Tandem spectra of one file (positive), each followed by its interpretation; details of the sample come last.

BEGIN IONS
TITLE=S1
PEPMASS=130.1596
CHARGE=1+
74.0967 5 C4H12N+ (C4H8 lost)
86.0966 3
88.1124 79 C5H14N+ (C3H6 lost)
130.1596 100 C8H20N+ (precursor)
END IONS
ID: Composition C8H20N+; not identified further. Likely class: Organonitrogen compounds. (p = 1.00). tR 9.1 min. CE 30.

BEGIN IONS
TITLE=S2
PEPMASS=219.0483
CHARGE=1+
77.0390 7 C6H5+ phenyl
82.9452 54
90.9769 17
95.0495 75 C6H7O+ (C6H4OS lost)
105.0451 23
141.0011 94 C6H5O2S+ (piece *S(=O)(=O)c1ccccc1)
200.9884 2
219.0483 100 C12H11O2S+ (precursor)
END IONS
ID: [M+H]+ of C12H10O2S: Diphenylsulfone, O=S(=O)(c1ccccc1)c1ccccc1. (p = 0.91). tR 9.1 min. CE 30.
Structure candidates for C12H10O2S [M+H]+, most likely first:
  Diphenylsulfone, O=S(=O)(c1ccccc1)c1ccccc1, p=91%
  none of these, p=9%

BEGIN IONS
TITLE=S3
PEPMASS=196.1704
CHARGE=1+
81.0701 1 C6H9+ (C6H13NO lost)
84.0447 1 C4H6NO+ (C8H16 lost)
95.0856 1 C7H11+ (C5H11NO lost)
196.1703 100 C12H22NO+ (precursor)
END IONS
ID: Composition C12H22NO+; not identified further. (p = 1.00). tR 9.2 min. CE 30.

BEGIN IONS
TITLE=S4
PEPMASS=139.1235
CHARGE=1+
83.0605 7 C4H7N2+ (C4H8 lost)
96.0684 2
98.0966 2 C6H12N+ (C2H3N lost)
109.0764 2 C6H9N2+ (C2H6 lost)
110.0844 7
139.1234 100 C8H15N2+ (precursor)
END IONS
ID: Composition C8H15N2+; not identified further. (p = 1.00). tR 9.2 min. CE 30.
Structure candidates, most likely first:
  C4mim, CCCCn1cc[n+](C)c1 as [M]+, p=20%
  5-butan-2-yl-2-methyl-1H-imidazole, CCC(C)c1cnc(C)[nH]1 as [M+H]+, p=9%
  5-butan-2-yl-1-methylimidazole, CCC(C)c1cncn1C as [M+H]+, p=5%
  none of these, p=66%

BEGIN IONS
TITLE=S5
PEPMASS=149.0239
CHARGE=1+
93.0338 3 C6H5O+ (C2O2 lost)
111.0445 1
121.0290 25 C7H5O2+ (CO lost)
121.0399 5
149.0239 100 C8H5O3+ (precursor)
END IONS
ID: Composition C8H5O3+; not identified further. Possibly formed in the source. (p = 1.00). tR 9.2 min. CE 30.

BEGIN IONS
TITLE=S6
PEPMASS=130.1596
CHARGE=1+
74.0965 5 C4H12N+ (C4H8 lost)
86.0967 2
88.1124 75 C5H14N+ (C3H6 lost)
130.1595 100 C8H20N+ (precursor)
END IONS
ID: Composition C8H20N+; not identified further. Likely class: Organonitrogen compounds. (p = 1.00). tR 9.2 min. CE 30.

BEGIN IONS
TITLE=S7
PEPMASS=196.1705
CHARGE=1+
81.0703 1 C6H9+ (C6H13NO lost)
84.0446 1 C4H6NO+ (C8H16 lost)
95.0857 1 C7H11+ (C5H11NO lost)
196.1704 100 C12H22NO+ (precursor)
END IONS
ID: Composition C12H22NO+; not identified further. (p = 1.00). tR 9.2 min. CE 30.

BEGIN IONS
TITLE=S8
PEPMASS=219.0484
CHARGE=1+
77.0389 8 C6H5+ phenyl
82.9452 62
89.0598 2
90.9770 17
95.0496 73 C6H7O+ (C6H4OS lost)
105.0453 24
141.0011 100 C6H5O2S+ (piece *S(=O)(=O)c1ccccc1)
219.0484 100 C12H11O2S+ (precursor)
END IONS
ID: [M+H]+ of C12H10O2S: Diphenylsulfone, O=S(=O)(c1ccccc1)c1ccccc1. Likely class: Benzene and substituted derivatives. (p = 0.91). tR 9.2 min. CE 30.
Structure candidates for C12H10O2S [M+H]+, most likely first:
  Diphenylsulfone, O=S(=O)(c1ccccc1)c1ccccc1, p=91%
  none of these, p=9%

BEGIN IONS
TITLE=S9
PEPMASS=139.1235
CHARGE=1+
83.0608 2 C4H7N2+ (C4H8 lost)
96.0686 1
98.0971 2 C6H12N+ (C2H3N lost)
109.0765 3 C6H9N2+ (C2H6 lost)
110.0845 9
139.1235 100 C8H15N2+ (precursor)
END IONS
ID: Ion C8H15N2+, likely [M+H]+ of C8H14N2; structure open. (p = 0.75). tR 9.2 min. CE 30.
Structure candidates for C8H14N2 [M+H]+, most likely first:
  5-butan-2-yl-2-methyl-1H-imidazole, CCC(C)c1cnc(C)[nH]1, p=10%
  none of these, p=90%

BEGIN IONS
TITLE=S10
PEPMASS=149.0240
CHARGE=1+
93.0338 3 C6H5O+ (C2O2 lost)
105.0343 1 C7H5O+ (CO2 lost)
111.0442 3
112.9425 1
118.1268 1
121.0288 23 C7H5O2+ (CO lost)
121.0400 6
149.0240 100 C8H5O3+ (precursor)
END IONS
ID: Composition C8H5O3+; not identified further. Possibly formed in the source. (p = 1.00). tR 9.2 min. CE 30.

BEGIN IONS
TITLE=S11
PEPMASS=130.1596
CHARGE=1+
74.0966 5 C4H12N+ (C4H8 lost)
86.0969 2
88.1124 78 C5H14N+ (C3H6 lost)
130.1596 100 C8H20N+ (precursor)
END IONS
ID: Composition C8H20N+; not identified further. Likely class: Organonitrogen compounds. (p = 1.00). tR 9.2 min. CE 30.

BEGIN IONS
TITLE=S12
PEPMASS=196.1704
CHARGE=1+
81.0701 1 C6H9+ (C6H13NO lost)
84.0448 1 C4H6NO+ (C8H16 lost)
95.0858 1 C7H11+ (C5H11NO lost)
196.1704 100 C12H22NO+ (precursor)
END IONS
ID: Composition C12H22NO+; not identified further. (p = 1.00). tR 9.2 min. CE 30.

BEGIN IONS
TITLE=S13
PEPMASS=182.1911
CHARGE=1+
83.0860 6 C6H11+ (C6H13N lost)
100.1125 11 C6H14N+ (C6H10 lost)
139.1229 1
182.1911 100 C12H24N+ (precursor)
END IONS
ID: Composition C12H24N+; not identified further. (p = 1.00). tR 9.2 min. CE 30.

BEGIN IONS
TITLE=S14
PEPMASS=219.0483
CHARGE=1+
77.0389 6 C6H5+ phenyl
82.9452 52
90.9770 16
95.0495 65 C6H7O+ (C6H4OS lost)
105.0451 19
141.0010 93 C6H5O2S+ (piece *S(=O)(=O)c1ccccc1)
219.0482 100 C12H11O2S+ (precursor)
END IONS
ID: [M+H]+ of C12H10O2S: Diphenylsulfone, O=S(=O)(c1ccccc1)c1ccccc1. Likely class: Benzene and substituted derivatives. (p = 0.91). tR 9.2 min. CE 30.
Structure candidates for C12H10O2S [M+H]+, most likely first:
  Diphenylsulfone, O=S(=O)(c1ccccc1)c1ccccc1, p=91%
  none of these, p=9%

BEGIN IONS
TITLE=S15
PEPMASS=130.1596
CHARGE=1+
74.0966 4 C4H12N+ (C4H8 lost)
86.0968 2
88.1124 79 C5H14N+ (C3H6 lost)
130.1595 100 C8H20N+ (precursor)
END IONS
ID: Composition C8H20N+; not identified further. Likely class: Organonitrogen compounds. (p = 1.00). tR 9.3 min. CE 30.

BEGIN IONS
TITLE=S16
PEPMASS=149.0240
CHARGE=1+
93.0337 3 C6H5O+ (C2O2 lost)
93.9846 1
105.0336 1
111.0445 3
121.0288 27 C7H5O2+ (CO lost)
121.0398 5
133.0461 1
149.0239 100 C8H5O3+ (precursor)
END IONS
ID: Composition C8H5O3+; not identified further. Possibly formed in the source. (p = 1.00). tR 9.3 min. CE 30.

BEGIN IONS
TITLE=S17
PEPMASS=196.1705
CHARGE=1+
81.0700 1 C6H9+ (C6H13NO lost)
84.0448 1 C4H6NO+ (C8H16 lost)
95.0858 1 C7H11+ (C5H11NO lost)
196.1704 100 C12H22NO+ (precursor)
END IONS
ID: Composition C12H22NO+; not identified further. (p = 1.00). tR 9.3 min. CE 30.

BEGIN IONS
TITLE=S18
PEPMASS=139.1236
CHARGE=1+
83.0606 5 C4H7N2+ (C4H8 lost)
96.0686 2
97.0762 1 C5H9N2+ (C3H6 lost)
109.0766 2 C6H9N2+ (C2H6 lost)
110.0844 9
111.0916 2 C6H11N2+ (C2H4 lost)
139.1235 100 C8H15N2+ (precursor)
END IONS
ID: Composition C8H15N2+; not identified further. (p = 1.00). tR 9.3 min. CE 30.
Structure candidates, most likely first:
  C4mim, CCCCn1cc[n+](C)c1 as [M]+, p=20%
  5-butan-2-yl-2-methyl-1H-imidazole, CCC(C)c1cnc(C)[nH]1 as [M+H]+, p=9%
  5-butan-2-yl-1-methylimidazole, CCC(C)c1cncn1C as [M+H]+, p=5%
  none of these, p=66%

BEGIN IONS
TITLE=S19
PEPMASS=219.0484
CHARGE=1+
77.0391 7 C6H5+ phenyl
82.9452 53
90.9769 17
95.0495 72 C6H7O+ (C6H4OS lost)
105.0451 18
141.0010 95 C6H5O2S+ (piece *S(=O)(=O)c1ccccc1)
219.0483 100 C12H11O2S+ (precursor)
END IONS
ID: [M+H]+ of C12H10O2S: Diphenylsulfone, O=S(=O)(c1ccccc1)c1ccccc1. Likely class: Benzene and substituted derivatives. (p = 0.91). tR 9.3 min. CE 30.
Structure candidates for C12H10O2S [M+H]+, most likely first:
  Diphenylsulfone, O=S(=O)(c1ccccc1)c1ccccc1, p=91%
  none of these, p=9%

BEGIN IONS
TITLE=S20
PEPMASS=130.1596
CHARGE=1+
74.0969 4 C4H12N+ (C4H8 lost)
86.0965 2
88.1124 77 C5H14N+ (C3H6 lost)
130.1595 100 C8H20N+ (precursor)
END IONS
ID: Composition C8H20N+; not identified further. Likely class: Organonitrogen compounds. (p = 1.00). tR 9.3 min. CE 30.

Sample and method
Organism or sample type: Homo sapiens
Acquired on: Thermo Q Exactive Plus Orbitrap
Method: CSH, positive mode
Time: time point 16
Material: jejunum lumen supernatant
Sample metadata: factor: Time point 16
Data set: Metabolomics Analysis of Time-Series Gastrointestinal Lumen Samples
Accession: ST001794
